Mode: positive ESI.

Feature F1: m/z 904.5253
67.0549	51	C5H7+
79.0548	47	C6H7+
81.0340	55	C5H5O+
81.0704	59	C6H9+
85.0289	40	C4H5O2+
91.0546	46	C7H7+
93.0702	49	C7H9+
285.1691	50	C15H25O5+
335.2575	53	C21H35O3+
545.3826	100	C33H53O6+
Assignment: Likely formula C45H74O17 ([M+NH4]+, ion C45H78NO17+). (p = 0.97). Energy setting: 27.5.

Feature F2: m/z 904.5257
67.0549	48	C5H7+
79.0547	38	C6H7+
81.0340	43	C5H5O+
81.0704	52	C6H9+
91.0546	32	C7H7+
93.0702	43	C7H9+
95.0858	33	C7H11+
285.1691	35	C15H25O5+
335.2573	55	C21H35O3+
545.3826	100	C33H53O6+
Assignment: Likely formula C45H74O17 ([M+NH4]+, ion C45H78NO17+). (p = 0.97). Energy setting: 27.5.

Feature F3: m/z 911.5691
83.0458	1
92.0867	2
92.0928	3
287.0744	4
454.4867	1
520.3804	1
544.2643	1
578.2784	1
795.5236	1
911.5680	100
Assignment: Unassigned. Energy setting: 27.5.

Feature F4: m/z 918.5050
67.0549	57	C5H7+
79.0547	43	C6H7+
81.0704	66	C6H9+
91.0546	44	C7H7+
93.0702	61	C7H9+
95.0858	45	C7H11+
133.1010	64	C10H13+
299.1483	100	C15H23O6+
335.2572	82	C21H35O3+
559.3618	51	C33H51O7+
Assignment: Likely formula C45H72O18 ([M+NH4]+, ion C45H76NO18+). (p = 0.90). Energy setting: 27.5.

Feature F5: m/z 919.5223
69.0342	4	C4H5O+
73.0290	5	C3H5O2+
85.0289	5	C4H5O2+
97.0287	5	C5H5O2+
405.1358	6	C15H26NaO11+
497.3083	6	C25H46NaO8+
501.2295	11
659.3594	7
663.2830	10	C28H48NaO16+
919.5214	100	C44H80NaO18+ precursor
Assignment: Likely formula C44H80O18 ([M+Na]+, ion C44H80NaO18+). Likely class: Saccharolipids. (p = 0.93). Energy setting: 27.5.

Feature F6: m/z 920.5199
67.0549	66	C5H7+
79.0547	47	C6H7+
81.0703	56	C6H9+
93.0702	58	C7H9+
95.0858	42	C7H11+
111.0442	51	C6H7O2+
181.1219	41	C11H17O2+
283.1534	55	C15H23O5+
335.2572	59	C21H35O3+
561.3771	100	C33H53O7+
Assignment: Likely formula C45H74O18 ([M+NH4]+, ion C45H78NO18+). (p = 0.92). Energy setting: 27.5.

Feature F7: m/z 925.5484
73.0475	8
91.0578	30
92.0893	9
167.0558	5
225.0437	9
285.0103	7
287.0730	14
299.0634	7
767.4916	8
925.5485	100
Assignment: Not annotated. Energy setting: 27.5.

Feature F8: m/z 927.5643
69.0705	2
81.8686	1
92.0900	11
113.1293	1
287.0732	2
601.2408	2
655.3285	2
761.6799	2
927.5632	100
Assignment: Unknown. Energy setting: 27.5.

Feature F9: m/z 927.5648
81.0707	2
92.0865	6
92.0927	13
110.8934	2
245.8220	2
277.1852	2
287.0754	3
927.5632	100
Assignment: Unknown. Energy setting: 27.5.

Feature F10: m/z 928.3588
103.0545	27	C8H7+
105.0338	48	C7H5O+
121.0648	28	C8H9O+
149.0596	47	C9H9O2+
163.0751	31	C10H11O2+
167.0701	94	C9H11O3+
181.0493	84	C9H9O4+
191.0700	80	C11H11O3+
209.0806	100	C11H13O4+
417.1534	30	C22H25O8+
Assignment: Likely formula C46H54O19 ([M+NH4]+, ion C46H58NO19+). (p = 0.95). Energy setting: 27.5.

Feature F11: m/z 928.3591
105.0337	56	C7H5O+
121.0648	30	C8H9O+
149.0596	54	C9H9O2+
163.0750	33	C10H11O2+
167.0700	98	C9H11O3+
177.0544	26	C10H9O3+
181.0492	100	C9H9O4+
191.0699	93	C11H11O3+
209.0805	100	C11H13O4+
417.1535	31	C22H25O8+
Assignment: Likely formula C46H54O19 ([M+NH4]+, ion C46H58NO19+). (p = 0.95). Energy setting: 27.5.

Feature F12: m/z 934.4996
67.0549	74	C5H7+
79.0546	61	C6H7+
81.0340	67	C5H5O+
81.0703	89	C6H9+
91.0546	92	C7H7+
93.0702	61	C7H9+
105.0701	75	C8H9+
133.1009	70	C10H13+
253.1426	66
575.3575	100	C33H51O8+
Assignment: Composition C45H76NO19+; not identified further. (p = 0.97). Energy setting: 27.5.

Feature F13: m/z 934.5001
67.0549	64	C5H7+
79.0547	61	C6H7+
81.0340	58	C5H5O+
81.0704	79	C6H9+
91.0546	81	C7H7+
93.0703	52	C7H9+
105.0702	62	C8H9+
133.1010	68	C10H13+
253.1429	89	C14H21O4+
575.3566	100	C33H51O8+
Assignment: Likely formula C45H72O19 ([M+NH4]+, ion C45H76NO19+). (p = 0.96). Energy setting: 27.5.

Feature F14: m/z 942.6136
67.0549	91	C5H7+
69.0707	37	C5H9+
79.0548	55	C6H7+
81.0704	100	C6H9+
93.0702	73	C7H9+
95.0858	81	C7H11+
107.0859	41	C8H11+
323.2585	58	C20H35O3+
335.2577	53	C21H35O3+
601.4833	53	C38H65O5+
Assignment: digalactosyldiacylglycerol; DGDG 17:2_18:3; C50H84O15; [M+NH4]+. Energy setting: 27.5.

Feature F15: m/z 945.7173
95.0859	47	C7H11+
107.0858	43	C8H11+
119.0856	44	C9H11+
133.1011	46	C10H13+
187.1479	44	C14H19+
189.1635	65	C14H21+
203.1793	100	C15H23+
205.1586	48	C14H21O+
409.3457	61	C29H45O+
437.3410	48	C30H45O2+
Assignment: Composition C60H97O8+; not identified further. Likely class: Prenol lipids. (p = 0.99). Energy setting: 27.5.
Possible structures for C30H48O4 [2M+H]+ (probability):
Maslinic acid, CC1(C)CCC2(C(=O)O)CCC3(C)C(=CCC4C5(C)CC(O)C(O)C(C)(C)C5CCC43C)C2C1 (30%)
Corosolic acid, CC1CCC2(C(=O)O)CCC3(C)C(=CCC4C5(C)CC(O)C(O)C(C)(C)C5CCC43C)C2C1C (24%)
not listed (46%)

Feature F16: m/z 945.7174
95.0859	83	C7H11+
107.0858	71	C8H11+
109.1014	55	C8H13+
119.0856	70	C9H11+
121.1012	56	C9H13+
133.1011	62	C10H13+
189.1635	70	C14H21+
203.1793	61	C15H23+
437.3404	100	C30H45O2+
455.3513	64	C30H47O3+
Assignment: Composition C60H97O8+; not identified further. Likely class: Prenol lipids. (p = 0.99). Energy setting: 27.5.

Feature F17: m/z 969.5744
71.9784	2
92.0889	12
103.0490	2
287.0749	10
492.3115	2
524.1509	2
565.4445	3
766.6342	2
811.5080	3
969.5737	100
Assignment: Not annotated. Energy setting: 27.5.

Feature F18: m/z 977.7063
95.0858	58	C7H11+
105.0701	40	C8H9+
107.0857	67	C8H11+
119.0855	55	C9H11+
133.1011	45	C10H13+
173.1322	42	C13H17+
191.1427	100	C13H19O+
203.1792	58	C15H23+
425.3401	42
453.3351	51	C30H45O3+
Assignment: Composition C60H97O10+; not identified further. Likely class: Prenol lipids. (p = 0.99). Energy setting: 27.5.
Possible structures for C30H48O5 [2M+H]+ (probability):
Asiatic Acid, CC1CCC2(C(=O)O)CCC3(C)C(=CCC4C5(C)CC(O)C(O)C(C)(CO)C5CCC43C)C2C1C (27%)
euscaphic acid, CC1CCC2(C(=O)O)CCC3(C)C(=CCC4C5(C)CC(O)C(O)C(C)(C)C5CCC43C)C2C1(C)O (18%)
bayogenin, CC1(C)CCC2(C(=O)O)CCC3(C)C(=CCC4C5(C)CC(O)C(O)C(C)(CO)C5CCC43C)C2C1 (11%)
arjunic acid, CC1(C)CCC2(C(=O)O)CCC3(C)C(=CCC4C5(C)CC(O)C(O)C(C)(C)C5CCC43C)C2C1O (5%)
not listed (39%)

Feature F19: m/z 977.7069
95.0858	78	C7H11+
105.0701	69	C8H9+
107.0858	100	C8H11+
119.0856	69	C9H11+
121.1013	61	C9H13+
133.1011	70	C10H13+
203.1793	87	C15H23+
425.3405	67	C29H45O2+
471.3463	80	C30H47O4+
489.3564	73	C30H49O5+
Assignment: Composition C60H97O10+; not identified further. Likely class: Prenol lipids. (p = 0.99). Energy setting: 27.5.

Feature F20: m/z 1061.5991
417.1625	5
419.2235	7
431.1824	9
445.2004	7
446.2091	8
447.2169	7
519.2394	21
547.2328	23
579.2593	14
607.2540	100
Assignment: No confident match or formula. Energy setting: 27.5.

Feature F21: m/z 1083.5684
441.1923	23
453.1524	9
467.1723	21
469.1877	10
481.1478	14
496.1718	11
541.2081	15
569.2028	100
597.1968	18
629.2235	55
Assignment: No confident match or formula. Energy setting: 27.5.

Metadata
Source given for the study: Prunus persica
MS platform: Q Exactive
Data set: Reference metabolome of Prunus persica, several tissues, redundant spectra removed
